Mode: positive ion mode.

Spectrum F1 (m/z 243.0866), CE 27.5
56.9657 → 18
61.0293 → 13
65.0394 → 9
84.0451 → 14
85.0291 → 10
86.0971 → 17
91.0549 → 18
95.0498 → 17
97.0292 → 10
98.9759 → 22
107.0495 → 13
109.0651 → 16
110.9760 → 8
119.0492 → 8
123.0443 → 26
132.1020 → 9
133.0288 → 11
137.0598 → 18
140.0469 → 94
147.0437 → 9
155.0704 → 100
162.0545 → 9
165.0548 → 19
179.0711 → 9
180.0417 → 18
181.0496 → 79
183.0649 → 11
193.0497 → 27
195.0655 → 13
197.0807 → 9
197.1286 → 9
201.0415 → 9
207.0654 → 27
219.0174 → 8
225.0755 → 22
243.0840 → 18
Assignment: Formula C11H14O6 ([M+H]+), rings plus double bonds: 5. No structure assigned.
Peaks:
  61.0293 C2H5O2+ (C9H10O4 lost)
  65.0394 C5H5+ (C6H10O6 lost)
  85.0291 C4H5O2+ (C7H10O4 lost)
  91.0549 C7H7+ (C4H8O6 lost)
  95.0498 C6H7O+ (C5H8O5 lost)
  97.0292 C5H5O2+ (C6H10O4 lost)
  107.0495 C7H7O+ (C4H8O5 lost)
  109.0651 C7H9O+ (C4H6O5 lost)
  119.0492 C8H7O+ (C3H8O5 lost)
  123.0443 C7H7O2+ (C4H8O4 lost)
  133.0288 C8H5O2+ (C3H10O4 lost)
  137.0598 C8H9O2+ (C3H6O4 lost)
  140.0469 C7H8O3+•
  147.0437 C9H7O2+ (C2H8O4 lost)
  155.0704 C8H11O3+ (C3H4O3 lost)
  165.0548 C9H9O3+ (C2H6O3 lost)
  179.0711 C10H11O3+ (CH2O2 + H2O lost)
  180.0417 C9H8O4+•
  181.0496 C9H9O4+ (C2H6O2 lost)
  183.0649 C9H11O4+ (C2H4O2 lost)
  193.0497 C10H9O4+ (CH6O2 lost)
  195.0655 C10H11O4+ (CH4O2 lost)
  197.0807 C10H13O4+ (CH2O2 lost)
  207.0654 C11H11O4+ (2 H2O lost)
  225.0755 C11H13O5+ (H2O lost)
  243.0840 C11H15O6+ precursor

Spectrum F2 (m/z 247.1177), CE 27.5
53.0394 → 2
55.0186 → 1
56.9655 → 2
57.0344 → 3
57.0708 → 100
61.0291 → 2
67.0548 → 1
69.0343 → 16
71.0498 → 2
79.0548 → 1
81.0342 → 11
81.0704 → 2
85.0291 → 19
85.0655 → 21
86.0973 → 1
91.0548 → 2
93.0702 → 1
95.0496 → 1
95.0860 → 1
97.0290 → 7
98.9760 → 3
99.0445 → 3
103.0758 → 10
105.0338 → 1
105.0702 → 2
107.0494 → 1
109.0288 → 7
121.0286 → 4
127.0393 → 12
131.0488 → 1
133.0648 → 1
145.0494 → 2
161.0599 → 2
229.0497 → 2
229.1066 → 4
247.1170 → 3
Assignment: Composition C11H19O6+; not identified further. Confidence 1.00.
Peaks:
  57.0708 C4H9+ (C7H10O6 lost)
  69.0343 C4H5O+ (C7H14O5 lost)
  81.0342 C5H5O+ (C6H14O5 lost)
  85.0291 C4H5O2+ (C7H14O4 lost)
  85.0655 C5H9O+ (C6H10O5 lost)
  97.0290 C5H5O2+ (C6H14O4 lost)
  103.0758 C5H11O2+ (C6H8O4 lost)
  109.0288 C6H5O2+ (C5H14O4 lost)
  121.0286 C7H5O2+ (C4H14O4 lost)
  127.0393 C6H7O3+ (C5H12O3 lost)
  229.1066 C11H17O5+ (H2O lost)
  247.1170 C11H19O6+ precursor

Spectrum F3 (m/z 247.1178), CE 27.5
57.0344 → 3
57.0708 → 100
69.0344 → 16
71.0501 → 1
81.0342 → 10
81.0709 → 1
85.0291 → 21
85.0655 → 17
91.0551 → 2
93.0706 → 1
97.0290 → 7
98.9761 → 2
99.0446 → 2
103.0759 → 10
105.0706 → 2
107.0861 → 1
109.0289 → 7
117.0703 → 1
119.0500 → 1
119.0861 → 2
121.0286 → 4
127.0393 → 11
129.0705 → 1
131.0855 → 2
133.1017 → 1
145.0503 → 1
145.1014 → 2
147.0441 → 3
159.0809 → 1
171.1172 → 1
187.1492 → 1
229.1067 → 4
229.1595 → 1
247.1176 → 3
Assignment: Composition C11H19O6+; not identified further. Confidence 1.00.
Peaks:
  57.0708 C4H9+ (C7H10O6 lost)
  69.0344 C4H5O+ (C7H14O5 lost)
  81.0342 C5H5O+ (C6H14O5 lost)
  85.0291 C4H5O2+ (C7H14O4 lost)
  85.0655 C5H9O+ (C6H10O5 lost)
  97.0290 C5H5O2+ (C6H14O4 lost)
  103.0759 C5H11O2+ (C6H8O4 lost)
  109.0289 C6H5O2+ (C5H14O4 lost)
  121.0286 C7H5O2+ (C4H14O4 lost)
  127.0393 C6H7O3+ (C5H12O3 lost)
  247.1176 C11H19O6+ precursor

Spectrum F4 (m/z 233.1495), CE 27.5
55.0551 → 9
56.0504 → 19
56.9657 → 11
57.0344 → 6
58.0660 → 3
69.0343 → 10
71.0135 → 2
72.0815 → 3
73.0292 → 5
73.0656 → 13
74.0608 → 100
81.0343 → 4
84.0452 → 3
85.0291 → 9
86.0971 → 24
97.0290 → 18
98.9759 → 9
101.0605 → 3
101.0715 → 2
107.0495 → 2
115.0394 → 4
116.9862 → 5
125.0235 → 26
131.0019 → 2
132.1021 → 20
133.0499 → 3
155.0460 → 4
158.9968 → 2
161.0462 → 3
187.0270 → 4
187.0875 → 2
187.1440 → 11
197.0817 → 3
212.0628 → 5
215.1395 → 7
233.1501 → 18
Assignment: Ion C10H21N2O4+, likely [M+H]+ of C10H20N2O4; structure open. Class: Carboxylic acids and derivatives. Confidence 1.00.
Peaks:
  55.0551 C4H7+ (C6H14N2O4 lost)
  56.0504 C3H6N+ (C7H15NO4 lost)
  57.0344 C3H5O+ (C7H16N2O3 lost)
  69.0343 C4H5O+ (C6H16N2O3 lost)
  73.0292 C3H5O2+ (C7H16N2O2 lost)
  73.0656 C4H9O+ (C6H12N2O3 lost)
  74.0608 C3H8NO+ (C7H13NO3 lost)
  85.0291 C4H5O2+ (C6H16N2O2 lost)
  86.0971 C5H12N+ (C5H9NO4 lost)
  97.0290 C5H5O2+ (C5H16N2O2 lost)
  115.0394 C5H7O3+ (C5H14N2O lost)
  125.0235 C6H5O3+ (C4H16N2O lost)
  132.1021 C6H14NO2+ (C4H7NO2 lost)
  187.1440 C9H19N2O2+ (CH2O2 lost)
  215.1395 C10H19N2O3+ (H2O lost)
  233.1501 C10H21N2O4+ precursor
Possible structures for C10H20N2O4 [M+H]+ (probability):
  29% Threonylleucine, CC(C)CC(NC(=O)C(N)C(C)O)C(=O)O
  9% Thr-Ile, CCC(C)C(NC(=O)C(N)C(C)O)C(=O)O
  62% other

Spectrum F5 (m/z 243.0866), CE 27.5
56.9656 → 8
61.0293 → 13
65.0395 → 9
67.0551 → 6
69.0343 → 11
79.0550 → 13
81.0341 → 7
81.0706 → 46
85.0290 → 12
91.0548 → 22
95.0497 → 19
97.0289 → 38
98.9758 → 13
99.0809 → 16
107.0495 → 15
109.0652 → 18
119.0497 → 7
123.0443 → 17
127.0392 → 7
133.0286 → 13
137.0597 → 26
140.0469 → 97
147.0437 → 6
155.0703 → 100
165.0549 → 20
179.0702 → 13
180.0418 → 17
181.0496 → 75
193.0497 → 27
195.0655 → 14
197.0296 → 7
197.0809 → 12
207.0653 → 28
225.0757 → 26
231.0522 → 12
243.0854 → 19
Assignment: Ion C11H15O6+, likely [M+H]+ of C11H14O6; structure open. Class: Organooxygen compounds. Confidence 0.96.
Peaks:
  61.0293 C2H5O2+ (C9H10O4 lost)
  65.0395 C5H5+ (C6H10O6 lost)
  67.0551 C5H7+ (C6H8O6 lost)
  69.0343 C4H5O+ (C7H10O5 lost)
  79.0550 C6H7+ (C5H8O6 lost)
  81.0341 C5H5O+ (C6H10O5 lost)
  81.0706 C6H9+ (C5H6O6 lost)
  85.0290 C4H5O2+ (C7H10O4 lost)
  91.0548 C7H7+ (C4H8O6 lost)
  95.0497 C6H7O+ (C5H8O5 lost)
  97.0289 C5H5O2+ (C6H10O4 lost)
  99.0809 C6H11O+ (C5H4O5 lost)
  107.0495 C7H7O+ (C4H8O5 lost)
  109.0652 C7H9O+ (C4H6O5 lost)
  119.0497 C8H7O+ (C3H8O5 lost)
  123.0443 C7H7O2+ (C4H8O4 lost)
  127.0392 C6H7O3+ (C5H8O3 lost)
  133.0286 C8H5O2+ (C3H10O4 lost)
  137.0597 C8H9O2+ (C3H6O4 lost)
  140.0469 C7H8O3+•
  147.0437 C9H7O2+ (C2H8O4 lost)
  155.0703 C8H11O3+ (C3H4O3 lost)
  165.0549 C9H9O3+ (C2H6O3 lost)
  179.0702 C10H11O3+ (CH2O2 + H2O lost)
  180.0418 C9H8O4+•
  181.0496 C9H9O4+ (C2H6O2 lost)
  193.0497 C10H9O4+ (CH6O2 lost)
  195.0655 C10H11O4+ (CH4O2 lost)
  197.0809 C10H13O4+ (CH2O2 lost)
  207.0653 C11H11O4+ (2 H2O lost)
  225.0757 C11H13O5+ (H2O lost)
  243.0854 C11H15O6+ precursor
Possible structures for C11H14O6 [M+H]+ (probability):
  48% 2,3-dihydroxy-1-(4-hydroxy-3,5-dimethoxyphenyl)propan-1-one, COc1cc(C(=O)C(O)CO)cc(OC)c1O
  4% methyl 2-hydroxy-2-(4-hydroxy-3,5-dimethoxyphenyl)acetate, COC(=O)C(O)c1cc(OC)c(O)c(OC)c1
  48% other

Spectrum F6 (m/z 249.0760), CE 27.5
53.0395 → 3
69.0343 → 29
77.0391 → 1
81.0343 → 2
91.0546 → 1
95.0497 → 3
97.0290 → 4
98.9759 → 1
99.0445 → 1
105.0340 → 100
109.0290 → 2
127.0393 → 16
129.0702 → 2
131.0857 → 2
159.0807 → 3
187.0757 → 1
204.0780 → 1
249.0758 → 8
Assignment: Composition C13H13O5+; not identified further. Confidence 1.00.
Peaks:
  69.0343 C4H5O+ (C9H8O4 lost)
  105.0340 C7H5O+ (C6H8O4 lost)
  127.0393 C6H7O3+ (C7H6O2 lost)
  249.0758 C13H13O5+ precursor
Possible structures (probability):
  17% O=C(OC1C2OCC(O2)C2OC21)c1ccccc1 as [M+H]+
  14% O=C(OC1COC2C(=O)COC12)c1ccccc1 as [M+H]+
  5% O=C(OC1C(O)C2COC(O2)C1O)c1ccccc1 as [M+H-H2O]+
  3% O=C(OC1C2COC(O2)C2OC12)c1ccccc1 as [M+H]+ (in silico)
  61% other

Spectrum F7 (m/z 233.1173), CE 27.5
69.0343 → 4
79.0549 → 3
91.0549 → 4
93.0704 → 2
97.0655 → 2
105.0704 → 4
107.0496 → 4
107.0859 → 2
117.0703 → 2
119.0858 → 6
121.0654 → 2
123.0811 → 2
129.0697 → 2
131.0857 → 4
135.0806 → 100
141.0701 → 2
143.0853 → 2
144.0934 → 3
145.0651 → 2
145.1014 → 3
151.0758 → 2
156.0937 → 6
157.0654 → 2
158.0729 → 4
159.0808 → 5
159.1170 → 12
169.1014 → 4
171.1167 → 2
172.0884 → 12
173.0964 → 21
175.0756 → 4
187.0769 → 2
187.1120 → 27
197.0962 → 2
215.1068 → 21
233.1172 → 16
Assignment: Composition C14H17O3+; not identified further. Confidence 1.00.
Peaks:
  107.0496 C7H7O+ (C7H10O2 lost)
  119.0858 C9H11+ (C5H6O3 lost)
  135.0806 C9H11O+ (C5H6O2 lost)
  159.0808 C11H11O+ (C3H6O2 lost)
  159.1170 C12H15+ (C2H2O3 lost)
  172.0884 C12H12O+•
  173.0964 C12H13O+ (C2H4O2 lost)
  187.1120 C13H15O+ (CH2O2 lost)
  215.1068 C14H15O2+ (H2O lost)
  233.1172 C14H17O3+ precursor

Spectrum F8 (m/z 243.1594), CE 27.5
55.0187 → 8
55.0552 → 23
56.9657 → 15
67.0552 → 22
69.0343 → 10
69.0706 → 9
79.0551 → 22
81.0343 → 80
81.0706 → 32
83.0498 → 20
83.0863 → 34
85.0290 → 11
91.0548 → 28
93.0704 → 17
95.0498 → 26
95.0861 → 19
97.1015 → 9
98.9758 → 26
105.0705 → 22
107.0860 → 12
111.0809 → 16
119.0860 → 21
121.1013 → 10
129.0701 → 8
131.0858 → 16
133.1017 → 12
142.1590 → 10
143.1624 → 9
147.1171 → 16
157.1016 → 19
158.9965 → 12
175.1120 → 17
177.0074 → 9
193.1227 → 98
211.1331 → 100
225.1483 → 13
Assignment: Ion C13H23O4+, likely [M+H]+ of C13H22O4; structure open. Confidence 0.92.
Peaks:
  55.0187 C3H3O+ (C10H20O3 lost)
  55.0552 C4H7+ (C9H16O4 lost)
  67.0552 C5H7+ (C8H16O4 lost)
  69.0343 C4H5O+ (C9H18O3 lost)
  69.0706 C5H9+ (C8H14O4 lost)
  79.0551 C6H7+ (C7H16O4 lost)
  81.0343 C5H5O+ (C8H18O3 lost)
  81.0706 C6H9+ (C7H14O4 lost)
  83.0498 C5H7O+ (C8H16O3 lost)
  83.0863 C6H11+ (C7H12O4 lost)
  85.0290 C4H5O2+ (C9H18O2 lost)
  91.0548 C7H7+ (C6H16O4 lost)
  93.0704 C7H9+ (C6H14O4 lost)
  95.0498 C6H7O+ (C7H16O3 lost)
  95.0861 C7H11+ (C6H12O4 lost)
  97.1015 C7H13+ (C6H10O4 lost)
  105.0705 C8H9+ (C5H14O4 lost)
  107.0860 C8H11+ (C5H12O4 lost)
  111.0809 C7H11O+ (C6H12O3 lost)
  119.0860 C9H11+ (C4H12O4 lost)
  121.1013 C9H13+ (C4H10O4 lost)
  129.0701 C10H9+ (C3H14O4 lost)
  131.0858 C10H11+ (C3H12O4 lost)
  133.1017 C10H13+ (C3H10O4 lost)
  147.1171 C11H15+ (C2H8O4 lost)
  157.1016 C12H13+ (CH10O4 lost)
  175.1120 C12H15O+ (CH8O3 lost)
  193.1227 C12H17O2+ (CH6O2 lost)
  211.1331 C12H19O3+ (CH4O lost)
  225.1483 C13H21O3+ (H2O lost)

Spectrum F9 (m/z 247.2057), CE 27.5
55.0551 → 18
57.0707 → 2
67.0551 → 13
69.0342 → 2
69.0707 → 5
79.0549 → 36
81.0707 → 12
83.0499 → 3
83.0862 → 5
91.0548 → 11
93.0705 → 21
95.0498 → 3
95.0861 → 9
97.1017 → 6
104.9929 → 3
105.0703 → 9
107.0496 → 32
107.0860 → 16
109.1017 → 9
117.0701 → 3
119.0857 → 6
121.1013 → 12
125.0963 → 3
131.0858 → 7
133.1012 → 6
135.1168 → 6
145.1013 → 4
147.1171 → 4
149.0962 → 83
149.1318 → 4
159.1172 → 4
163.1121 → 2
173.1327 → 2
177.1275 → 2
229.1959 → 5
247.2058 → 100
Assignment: Composition C17H27O+; not identified further. Confidence 1.00.
Peaks:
  55.0551 C4H7+ (C13H20O lost)
  67.0551 C5H7+ (C12H20O lost)
  69.0707 C5H9+ (C12H18O lost)
  79.0549 C6H7+ (C11H20O lost)
  81.0707 C6H9+ (C11H18O lost)
  83.0862 C6H11+ (C11H16O lost)
  91.0548 C7H7+ (C10H20O lost)
  93.0705 C7H9+ (C10H18O lost)
  95.0861 C7H11+ (C10H16O lost)
  97.1017 C7H13+ (C10H14O lost)
  105.0703 C8H9+ (C9H18O lost)
  107.0496 C7H7O+ (C10H20 lost)
  107.0860 C8H11+ (C9H16O lost)
  109.1017 C8H13+ (C9H14O lost)
  119.0857 C9H11+ (C8H16O lost)
  121.1013 C9H13+ (C8H14O lost)
  131.0858 C10H11+ (C7H16O lost)
  133.1012 C10H13+ (C7H14O lost)
  135.1168 C10H15+ (C7H12O lost)
  145.1013 C11H13+ (C6H14O lost)
  147.1171 C11H15+ (C6H12O lost)
  149.0962 C10H13O+ (C7H14 lost)
  149.1318 C11H17+ (C6H10O lost)
  159.1172 C12H15+ (C5H12O lost)
  229.1959 C17H25+ (H2O lost)
  247.2058 C17H27O+ precursor

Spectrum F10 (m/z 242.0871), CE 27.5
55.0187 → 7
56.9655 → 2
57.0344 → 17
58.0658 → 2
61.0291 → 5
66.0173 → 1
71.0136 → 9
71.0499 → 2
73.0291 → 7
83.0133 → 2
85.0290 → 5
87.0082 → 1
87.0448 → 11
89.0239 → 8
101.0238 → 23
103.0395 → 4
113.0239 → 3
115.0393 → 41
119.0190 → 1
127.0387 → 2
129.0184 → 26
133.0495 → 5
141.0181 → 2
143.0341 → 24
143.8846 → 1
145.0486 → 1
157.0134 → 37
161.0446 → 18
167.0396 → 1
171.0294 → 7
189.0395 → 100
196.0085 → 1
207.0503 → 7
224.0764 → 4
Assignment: Ion C7H16NO8+, likely [M+NH4]+ of C7H12O8; structure open. Confidence 0.98.
Peaks:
  55.0187 C3H3O+ (C4H13NO7 lost)
  57.0344 C3H5O+ (C4H11NO7 lost)
  61.0291 C2H5O2+ (C5H11NO6 lost)
  71.0136 C3H3O2+ (C4H13NO6 lost)
  73.0291 C3H5O2+ (C4H11NO6 lost)
  85.0290 C4H5O2+ (C3H11NO6 lost)
  87.0448 C4H7O2+ (C3H9NO6 lost)
  89.0239 C3H5O3+ (C4H11NO5 lost)
  101.0238 C4H5O3+ (C3H11NO5 lost)
  103.0395 C4H7O3+ (C3H9NO5 lost)
  115.0393 C5H7O3+ (C2H9NO5 lost)
  129.0184 C5H5O4+ (C2H11NO4 lost)
  133.0495 C5H9O4+ (C2H7NO4 lost)
  143.0341 C6H7O4+ (CH9NO4 lost)
  157.0134 C6H5O5+ (CH11NO3 lost)
  161.0446 C6H9O5+ (CH7NO3 lost)
  171.0294 C7H7O5+ (H9NO3 lost)
  189.0395 C7H9O6+ (2 H2O + NH3 lost)
  207.0503 C7H11O7+ (H2O + NH3 lost)
Possible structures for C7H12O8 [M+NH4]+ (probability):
  7% 2,3,5-trihydroxy-4-methoxyhexanedioic acid, COC(C(O)C(=O)O)C(O)C(O)C(=O)O
  4% 3,4,5,6-tetrahydroxy-4-methoxyoxane-2-carboxylic acid, COC1(O)C(O)C(O)OC(C(=O)O)C1O
  4% 3,4,5,6-tetrahydroxy-3-methoxyoxane-2-carboxylic acid, COC1(O)C(C(=O)O)OC(O)C(O)C1O
  3% 2,3,4-trihydroxy-5-methoxyhexanedioic acid, COC(C(=O)O)C(O)C(O)C(O)C(=O)O (in silico)
  82% other

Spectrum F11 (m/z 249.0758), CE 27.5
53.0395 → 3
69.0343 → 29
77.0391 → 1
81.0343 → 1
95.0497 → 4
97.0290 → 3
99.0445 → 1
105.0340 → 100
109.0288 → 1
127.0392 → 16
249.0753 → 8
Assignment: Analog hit: 4,6-O-Benzylidene-D-glucopyranose | OC1OC2COC(c3ccccc3)OC2C(O)C1O | [M+H-H2O]+ | delta -2.0157 | -H2. That gives C13H13O5+. Treat the relationship as a lead only. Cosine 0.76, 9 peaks.
Peaks:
  53.0395 C4H5+ (C9H8O5 lost)
  69.0343 C4H5O+ (C9H8O4 lost)
  77.0391 C6H5+ (C7H8O5 lost)
  81.0343 C5H5O+ (C8H8O4 lost)
  97.0290 C5H5O2+ (C8H8O3 lost)
  99.0445 C5H7O2+ (C8H6O3 lost)
  105.0340 C7H5O+ (C6H8O4 lost)
  109.0288 C6H5O2+ (C7H8O3 lost)
  127.0392 C6H7O3+ (C7H6O2 lost)
  249.0753 C13H13O5+ precursor

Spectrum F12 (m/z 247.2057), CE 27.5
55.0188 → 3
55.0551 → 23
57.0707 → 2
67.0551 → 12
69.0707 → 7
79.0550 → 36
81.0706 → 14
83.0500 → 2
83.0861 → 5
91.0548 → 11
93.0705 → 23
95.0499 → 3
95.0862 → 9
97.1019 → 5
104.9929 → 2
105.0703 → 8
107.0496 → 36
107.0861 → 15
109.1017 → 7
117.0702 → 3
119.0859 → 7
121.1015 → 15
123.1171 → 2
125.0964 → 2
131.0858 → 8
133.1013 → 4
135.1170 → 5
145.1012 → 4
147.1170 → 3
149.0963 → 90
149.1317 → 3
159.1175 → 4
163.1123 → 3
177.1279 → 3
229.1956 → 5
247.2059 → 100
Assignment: Composition C17H27O+; not identified further. Confidence 1.00.
Peaks:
  55.0551 C4H7+ (C13H20O lost)
  67.0551 C5H7+ (C12H20O lost)
  69.0707 C5H9+ (C12H18O lost)
  79.0550 C6H7+ (C11H20O lost)
  81.0706 C6H9+ (C11H18O lost)
  83.0861 C6H11+ (C11H16O lost)
  91.0548 C7H7+ (C10H20O lost)
  93.0705 C7H9+ (C10H18O lost)
  95.0862 C7H11+ (C10H16O lost)
  97.1019 C7H13+ (C10H14O lost)
  105.0703 C8H9+ (C9H18O lost)
  107.0496 C7H7O+ (C10H20 lost)
  107.0861 C8H11+ (C9H16O lost)
  109.1017 C8H13+ (C9H14O lost)
  119.0859 C9H11+ (C8H16O lost)
  121.1015 C9H13+ (C8H14O lost)
  131.0858 C10H11+ (C7H16O lost)
  133.1013 C10H13+ (C7H14O lost)
  135.1170 C10H15+ (C7H12O lost)
  145.1012 C11H13+ (C6H14O lost)
  149.0963 C10H13O+ (C7H14 lost)
  159.1175 C12H15+ (C5H12O lost)
  229.1956 C17H25+ (H2O lost)
  247.2059 C17H27O+ precursor

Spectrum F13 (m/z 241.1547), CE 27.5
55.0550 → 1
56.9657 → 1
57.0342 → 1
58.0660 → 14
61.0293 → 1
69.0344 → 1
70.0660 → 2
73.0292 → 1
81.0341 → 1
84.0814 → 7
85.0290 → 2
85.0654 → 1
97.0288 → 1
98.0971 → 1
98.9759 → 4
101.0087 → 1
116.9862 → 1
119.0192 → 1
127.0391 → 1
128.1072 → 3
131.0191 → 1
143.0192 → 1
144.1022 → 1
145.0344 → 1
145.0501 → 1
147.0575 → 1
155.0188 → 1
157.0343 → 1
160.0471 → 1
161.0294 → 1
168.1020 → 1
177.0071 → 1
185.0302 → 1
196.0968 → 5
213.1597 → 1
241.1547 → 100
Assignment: Composition C12H21N2O3+; not identified further. Class: Carboxylic acids and derivatives. Confidence 1.00.
Peaks:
  57.0342 C3H5O+ (C9H16N2O2 lost)
  58.0660 C3H8N+ (C9H13NO3 lost)
  61.0293 C2H5O2+ (C10H16N2O lost)
  69.0344 C4H5O+ (C8H16N2O2 lost)
  70.0660 C4H8N+ (C8H13NO3 lost)
  73.0292 C3H5O2+ (C9H16N2O lost)
  81.0341 C5H5O+ (C7H16N2O2 lost)
  84.0814 C5H10N+ (C7H11NO3 lost)
  85.0290 C4H5O2+ (C8H16N2O lost)
  85.0654 C5H9O+ (C7H12N2O2 lost)
  97.0288 C5H5O2+ (C7H16N2O lost)
  98.0971 C6H12N+ (C6H9NO3 lost)
  128.1072 C7H14NO+ (C5H7NO2 lost)
  144.1022 C7H14NO2+ (C5H7NO lost)
  168.1020 C9H14NO2+ (C3H7NO lost)
  196.0968 C10H14NO3+ (C2H7N lost)
  241.1547 C12H21N2O3+ precursor
Possible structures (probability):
  30% N,N-dimethyl-prolyl-proline, C[N+]1(C)CCCC1C(=O)N1CCCC1C(=O)O as [M]+
  3% CN(C)CCC=CC(=O)N1CCCC1C(=O)O as [M+H]+ (in silico)
  67% other

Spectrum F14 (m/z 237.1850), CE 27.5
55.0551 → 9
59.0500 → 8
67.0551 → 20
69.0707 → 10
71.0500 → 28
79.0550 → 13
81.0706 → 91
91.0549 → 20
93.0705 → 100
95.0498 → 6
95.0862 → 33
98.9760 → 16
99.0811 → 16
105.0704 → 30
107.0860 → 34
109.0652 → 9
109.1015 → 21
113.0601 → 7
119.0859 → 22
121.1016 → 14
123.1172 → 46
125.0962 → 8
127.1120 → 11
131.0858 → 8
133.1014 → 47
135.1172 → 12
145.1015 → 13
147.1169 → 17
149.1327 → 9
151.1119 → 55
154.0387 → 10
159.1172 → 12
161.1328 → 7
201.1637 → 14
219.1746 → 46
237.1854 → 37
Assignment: Composition C15H25O2+; not identified further. Confidence 1.00.
Peaks:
  55.0551 C4H7+ (C11H18O2 lost)
  59.0500 C3H7O+ (C12H18O lost)
  67.0551 C5H7+ (C10H18O2 lost)
  69.0707 C5H9+ (C10H16O2 lost)
  71.0500 C4H7O+ (C11H18O lost)
  79.0550 C6H7+ (C9H18O2 lost)
  81.0706 C6H9+ (C9H16O2 lost)
  91.0549 C7H7+ (C8H18O2 lost)
  93.0705 C7H9+ (C8H16O2 lost)
  95.0498 C6H7O+ (C9H18O lost)
  95.0862 C7H11+ (C8H14O2 lost)
  99.0811 C6H11O+ (C9H14O lost)
  105.0704 C8H9+ (C7H16O2 lost)
  107.0860 C8H11+ (C7H14O2 lost)
  109.0652 C7H9O+ (C8H16O lost)
  109.1015 C8H13+ (C7H12O2 lost)
  113.0601 C6H9O2+ (C9H16 lost)
  119.0859 C9H11+ (C6H14O2 lost)
  121.1016 C9H13+ (C6H12O2 lost)
  123.1172 C9H15+ (C6H10O2 lost)
  125.0962 C8H13O+ (C7H12O lost)
  127.1120 C8H15O+ (C7H10O lost)
  133.1014 C10H13+ (C5H12O2 lost)
  135.1172 C10H15+ (C5H10O2 lost)
  147.1169 C11H15+ (C4H10O2 lost)
  149.1327 C11H17+ (C4H8O2 lost)
  151.1119 C10H15O+ (C5H10O lost)
  159.1172 C12H15+ (C3H10O2 lost)
  161.1328 C12H17+ (C3H8O2 lost)
  201.1637 C15H21+ (2 H2O lost)
  219.1746 C15H23O+ (H2O lost)
  237.1854 C15H25O2+ precursor

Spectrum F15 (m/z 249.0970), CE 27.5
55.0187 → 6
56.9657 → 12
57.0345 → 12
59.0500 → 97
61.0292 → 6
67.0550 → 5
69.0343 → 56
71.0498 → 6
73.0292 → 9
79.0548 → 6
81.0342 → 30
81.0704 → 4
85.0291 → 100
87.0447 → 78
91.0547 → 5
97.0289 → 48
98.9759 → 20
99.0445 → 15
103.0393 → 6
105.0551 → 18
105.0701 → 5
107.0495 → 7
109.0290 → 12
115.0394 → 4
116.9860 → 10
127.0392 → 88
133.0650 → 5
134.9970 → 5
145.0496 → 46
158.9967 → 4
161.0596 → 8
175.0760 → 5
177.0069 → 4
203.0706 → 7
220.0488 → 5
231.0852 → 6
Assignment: Composition C10H17O7+; not identified further. Confidence 0.99.
Peaks:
  55.0187 C3H3O+ (C7H14O6 lost)
  57.0345 C3H5O+ (C7H12O6 lost)
  59.0500 C3H7O+ (C7H10O6 lost)
  61.0292 C2H5O2+ (C8H12O5 lost)
  67.0550 C5H7+ (C5H10O7 lost)
  69.0343 C4H5O+ (C6H12O6 lost)
  71.0498 C4H7O+ (C6H10O6 lost)
  73.0292 C3H5O2+ (C7H12O5 lost)
  79.0548 C6H7+ (C4H10O7 lost)
  81.0342 C5H5O+ (C5H12O6 lost)
  81.0704 C6H9+ (C4H8O7 lost)
  85.0291 C4H5O2+ (C6H12O5 lost)
  87.0447 C4H7O2+ (C6H10O5 lost)
  91.0547 C7H7+ (C3H10O7 lost)
  97.0289 C5H5O2+ (C5H12O5 lost)
  99.0445 C5H7O2+ (C5H10O5 lost)
  103.0393 C4H7O3+ (C6H10O4 lost)
  105.0551 C4H9O3+ (C6H8O4 lost)
  105.0701 C8H9+ (C2H8O7 lost)
  107.0495 C7H7O+ (C3H10O6 lost)
  109.0290 C6H5O2+ (C4H12O5 lost)
  115.0394 C5H7O3+ (C5H10O4 lost)
  127.0392 C6H7O3+ (C4H10O4 lost)
  133.0650 C9H9O+ (CH8O6 lost)
  145.0496 C6H9O4+ (C4H8O3 lost)

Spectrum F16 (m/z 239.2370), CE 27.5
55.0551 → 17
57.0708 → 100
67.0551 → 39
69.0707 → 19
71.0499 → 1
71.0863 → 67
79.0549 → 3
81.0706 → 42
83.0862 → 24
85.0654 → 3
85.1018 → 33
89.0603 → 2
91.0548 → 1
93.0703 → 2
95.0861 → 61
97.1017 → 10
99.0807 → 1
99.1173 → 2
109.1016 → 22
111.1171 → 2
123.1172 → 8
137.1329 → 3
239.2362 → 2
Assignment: Composition C16H31O+; not identified further. Class: Fatty Acyls. Confidence 1.00.
Peaks:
  55.0551 C4H7+ (C12H24O lost)
  57.0708 C4H9+ (C12H22O lost)
  67.0551 C5H7+ (C11H24O lost)
  69.0707 C5H9+ (C11H22O lost)
  71.0863 C5H11+ (C11H20O lost)
  81.0706 C6H9+ (C10H22O lost)
  83.0862 C6H11+ (C10H20O lost)
  85.1018 C6H13+ (C10H18O lost)
  95.0861 C7H11+ (C9H20O lost)
  97.1017 C7H13+ (C9H18O lost)
  109.1016 C8H13+ (C8H18O lost)
  123.1172 C9H15+ (C7H16O lost)
  239.2362 C16H31O+ precursor

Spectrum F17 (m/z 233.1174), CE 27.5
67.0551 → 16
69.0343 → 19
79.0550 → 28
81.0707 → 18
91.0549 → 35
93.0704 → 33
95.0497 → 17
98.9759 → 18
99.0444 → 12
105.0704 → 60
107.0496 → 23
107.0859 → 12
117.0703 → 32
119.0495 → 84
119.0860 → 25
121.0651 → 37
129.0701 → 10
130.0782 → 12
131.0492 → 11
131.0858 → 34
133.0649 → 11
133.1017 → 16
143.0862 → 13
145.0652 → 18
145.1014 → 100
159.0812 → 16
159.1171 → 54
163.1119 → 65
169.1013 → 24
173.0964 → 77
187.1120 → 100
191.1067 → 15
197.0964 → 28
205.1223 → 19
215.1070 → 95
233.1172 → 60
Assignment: Composition C14H17O3+; not identified further. Confidence 1.00.
Peaks:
  67.0551 C5H7+ (C9H10O3 lost)
  69.0343 C4H5O+ (C10H12O2 lost)
  79.0550 C6H7+ (C8H10O3 lost)
  81.0707 C6H9+ (C8H8O3 lost)
  91.0549 C7H7+ (C7H10O3 lost)
  93.0704 C7H9+ (C7H8O3 lost)
  95.0497 C6H7O+ (C8H10O2 lost)
  99.0444 C5H7O2+ (C9H10O lost)
  105.0704 C8H9+ (C6H8O3 lost)
  107.0496 C7H7O+ (C7H10O2 lost)
  107.0859 C8H11+ (C6H6O3 lost)
  117.0703 C9H9+ (C5H8O3 lost)
  119.0495 C8H7O+ (C6H10O2 lost)
  119.0860 C9H11+ (C5H6O3 lost)
  121.0651 C8H9O+ (C6H8O2 lost)
  129.0701 C10H9+ (C4H8O3 lost)
  130.0782 C10H10+•
  131.0492 C9H7O+ (C5H10O2 lost)
  131.0858 C10H11+ (C4H6O3 lost)
  133.0649 C9H9O+ (C5H8O2 lost)
  133.1017 C10H13+ (C4H4O3 lost)
  143.0862 C11H11+ (C3H6O3 lost)
  145.0652 C10H9O+ (C4H8O2 lost)
  145.1014 C11H13+ (C3H4O3 lost)
  159.0812 C11H11O+ (C3H6O2 lost)
  159.1171 C12H15+ (C2H2O3 lost)
  163.1119 C11H15O+ (C3H2O2 lost)
  169.1013 C13H13+ (CH2O2 + H2O lost)
  173.0964 C12H13O+ (C2H4O2 lost)
  187.1120 C13H15O+ (CH2O2 lost)
  191.1067 C12H15O2+ (C2H2O lost)
  197.0964 C14H13O+ (2 H2O lost)
  205.1223 C13H17O2+ (CO lost)
  215.1070 C14H15O2+ (H2O lost)
  233.1172 C14H17O3+ precursor

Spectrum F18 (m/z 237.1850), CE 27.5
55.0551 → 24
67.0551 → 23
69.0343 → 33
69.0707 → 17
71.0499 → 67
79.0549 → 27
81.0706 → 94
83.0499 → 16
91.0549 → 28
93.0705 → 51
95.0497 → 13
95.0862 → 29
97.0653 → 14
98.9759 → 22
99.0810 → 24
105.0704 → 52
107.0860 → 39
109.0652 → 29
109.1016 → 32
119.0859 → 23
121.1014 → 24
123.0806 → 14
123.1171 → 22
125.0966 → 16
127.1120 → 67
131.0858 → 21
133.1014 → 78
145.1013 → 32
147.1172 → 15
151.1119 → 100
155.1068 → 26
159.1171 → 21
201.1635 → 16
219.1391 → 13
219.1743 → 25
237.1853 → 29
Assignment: Composition C15H25O2+; not identified further. Confidence 1.00.
Peaks:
  55.0551 C4H7+ (C11H18O2 lost)
  67.0551 C5H7+ (C10H18O2 lost)
  69.0343 C4H5O+ (C11H20O lost)
  69.0707 C5H9+ (C10H16O2 lost)
  71.0499 C4H7O+ (C11H18O lost)
  79.0549 C6H7+ (C9H18O2 lost)
  81.0706 C6H9+ (C9H16O2 lost)
  83.0499 C5H7O+ (C10H18O lost)
  91.0549 C7H7+ (C8H18O2 lost)
  93.0705 C7H9+ (C8H16O2 lost)
  95.0497 C6H7O+ (C9H18O lost)
  95.0862 C7H11+ (C8H14O2 lost)
  97.0653 C6H9O+ (C9H16O lost)
  99.0810 C6H11O+ (C9H14O lost)
  105.0704 C8H9+ (C7H16O2 lost)
  107.0860 C8H11+ (C7H14O2 lost)
  109.0652 C7H9O+ (C8H16O lost)
  109.1016 C8H13+ (C7H12O2 lost)
  119.0859 C9H11+ (C6H14O2 lost)
  121.1014 C9H13+ (C6H12O2 lost)
  123.0806 C8H11O+ (C7H14O lost)
  123.1171 C9H15+ (C6H10O2 lost)
  125.0966 C8H13O+ (C7H12O lost)
  127.1120 C8H15O+ (C7H10O lost)
  133.1014 C10H13+ (C5H12O2 lost)
  147.1172 C11H15+ (C4H10O2 lost)
  151.1119 C10H15O+ (C5H10O lost)
  155.1068 C9H15O2+ (C6H10 lost)
  159.1171 C12H15+ (C3H10O2 lost)
  201.1635 C15H21+ (2 H2O lost)
  219.1743 C15H23O+ (H2O lost)
  237.1853 C15H25O2+ precursor

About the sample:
Source given for the study: Salix chienii
MS platform: Q Exactive
Project: Reference metabolome of Salix chienii, several tissues, redundant spectra removed
